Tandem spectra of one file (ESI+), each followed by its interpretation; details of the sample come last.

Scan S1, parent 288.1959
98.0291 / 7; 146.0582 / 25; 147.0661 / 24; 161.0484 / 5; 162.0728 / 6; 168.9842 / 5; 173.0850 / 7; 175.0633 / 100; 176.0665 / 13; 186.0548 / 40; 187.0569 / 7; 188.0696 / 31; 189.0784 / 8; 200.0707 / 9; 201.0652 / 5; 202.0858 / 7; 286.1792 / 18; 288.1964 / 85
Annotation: The ion is C18H26NO2+. Likely class: Quinolines and derivatives. RT = 590 s.
Peak assignments: 188.0696 C11H10NO2+; 202.0858 C12H12NO2+ (loss of C6H14); 288.1964 C18H26NO2+ precursor

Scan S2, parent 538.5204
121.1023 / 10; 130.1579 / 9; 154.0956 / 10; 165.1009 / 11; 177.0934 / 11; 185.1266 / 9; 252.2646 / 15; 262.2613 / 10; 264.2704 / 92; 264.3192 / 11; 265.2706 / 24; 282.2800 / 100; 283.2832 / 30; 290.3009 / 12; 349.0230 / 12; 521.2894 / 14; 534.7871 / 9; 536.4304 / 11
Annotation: ceramide; Cer 18:1;O2/16:0; C34H67NO3; [M+H]+. RT = 617 s.
Peak assignments: 121.1023 C9H13+; 130.1579 C8H20N+; 264.2704 C18H34N+; 282.2800 C18H36NO+

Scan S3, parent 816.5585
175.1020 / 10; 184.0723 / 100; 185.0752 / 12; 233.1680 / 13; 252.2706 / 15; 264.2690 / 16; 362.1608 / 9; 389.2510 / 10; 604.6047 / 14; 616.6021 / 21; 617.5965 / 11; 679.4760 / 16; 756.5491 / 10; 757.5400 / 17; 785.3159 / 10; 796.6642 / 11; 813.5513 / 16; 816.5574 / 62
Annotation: The ion is best explained as C47H79NO8P+. RT = 625 s.
Peak assignments: 184.0723 C5H15NO4P+; 252.2706 C17H34N+; 264.2690 C18H34N+; 679.4760 C46H63O4+; 816.5574 C47H79NO8P+ precursor

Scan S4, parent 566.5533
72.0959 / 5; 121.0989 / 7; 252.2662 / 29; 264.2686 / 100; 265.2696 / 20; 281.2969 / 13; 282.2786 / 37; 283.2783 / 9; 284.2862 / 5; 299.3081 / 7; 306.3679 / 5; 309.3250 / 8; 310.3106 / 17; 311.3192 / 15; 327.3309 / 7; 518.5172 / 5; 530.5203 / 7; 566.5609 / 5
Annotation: [M+H]+ of Cer 18:1;O2/18:0, C36H71NO3 (rule-based lipid annotation). Double-bond positions are not determined. RT = 661 s.
Peak assignments: 264.2686 C18H34N+; 282.2786 C18H36NO+; 310.3106 C20H40NO+

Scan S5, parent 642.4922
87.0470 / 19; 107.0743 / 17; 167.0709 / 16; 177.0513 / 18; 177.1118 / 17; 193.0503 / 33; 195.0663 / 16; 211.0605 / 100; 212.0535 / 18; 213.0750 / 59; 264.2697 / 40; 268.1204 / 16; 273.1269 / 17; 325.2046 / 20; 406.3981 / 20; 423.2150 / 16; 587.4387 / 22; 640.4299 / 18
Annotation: Head-group and chain ions give hexosylceramide: HexCer 18:1;O2/12:1, C36H67NO8, [M+H]+. RT = 675 s.
Peak assignments: 167.0709 C9H11O3+; 193.0503 C10H9O4+; 195.0663 C10H11O4+; 211.0605 C10H11O5+; 213.0750 C10H13O5+; 264.2697 C18H34N+; 268.1204 C13H18NO5+; 273.1269 C20H17O+

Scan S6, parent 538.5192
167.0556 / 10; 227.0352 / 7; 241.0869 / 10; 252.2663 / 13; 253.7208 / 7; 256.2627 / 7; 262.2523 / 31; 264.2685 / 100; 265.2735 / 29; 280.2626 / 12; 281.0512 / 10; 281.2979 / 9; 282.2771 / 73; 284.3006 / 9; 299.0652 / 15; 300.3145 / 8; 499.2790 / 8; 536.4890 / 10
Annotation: Fragments are those of a ceramide. Mass fits Cer 34:1;O2, C34H67NO3, as [M+H]+. Sum composition; the individual chains are not resolved. RT = 686 s.
Peak assignments: 256.2627 C16H34NO+; 262.2523 C18H32N+; 264.2685 C18H34N+; 280.2626 C18H34NO+; 282.2771 C18H36NO+

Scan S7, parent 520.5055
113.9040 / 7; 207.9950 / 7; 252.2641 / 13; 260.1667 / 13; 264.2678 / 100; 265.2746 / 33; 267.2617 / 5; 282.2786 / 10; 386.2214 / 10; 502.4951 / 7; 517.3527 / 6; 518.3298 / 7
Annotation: The ion is C34H66NO2+. Likely class: Sphingolipids. RT = 699 s.
Peak assignments: 264.2678 C18H34N+; 282.2786 C18H36NO+; 502.4951 C34H64NO+ (loss of H2O)

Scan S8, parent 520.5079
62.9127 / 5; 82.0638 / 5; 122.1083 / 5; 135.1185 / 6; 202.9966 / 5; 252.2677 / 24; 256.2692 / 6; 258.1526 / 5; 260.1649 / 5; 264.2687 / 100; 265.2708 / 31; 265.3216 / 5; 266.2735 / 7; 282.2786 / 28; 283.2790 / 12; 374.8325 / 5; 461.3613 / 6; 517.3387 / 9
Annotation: [M+H-H2O]+ of Cer 18:1;O2/16:0, C34H67NO3 (rule-based lipid annotation). Double-bond positions are not determined. RT = 753 s.
Peak assignments: 82.0638 C5H8N+; 252.2677 C17H34N+; 264.2687 C18H34N+; 282.2786 C18H36NO+

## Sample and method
Study organism: Homo sapiens
Instrument: maXis
Preparation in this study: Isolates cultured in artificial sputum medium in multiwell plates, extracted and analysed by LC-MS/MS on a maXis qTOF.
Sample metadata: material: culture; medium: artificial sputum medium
Study: CF Strains ASM Media
Keywords: Cystic Fibrosis, isolates, pathogen
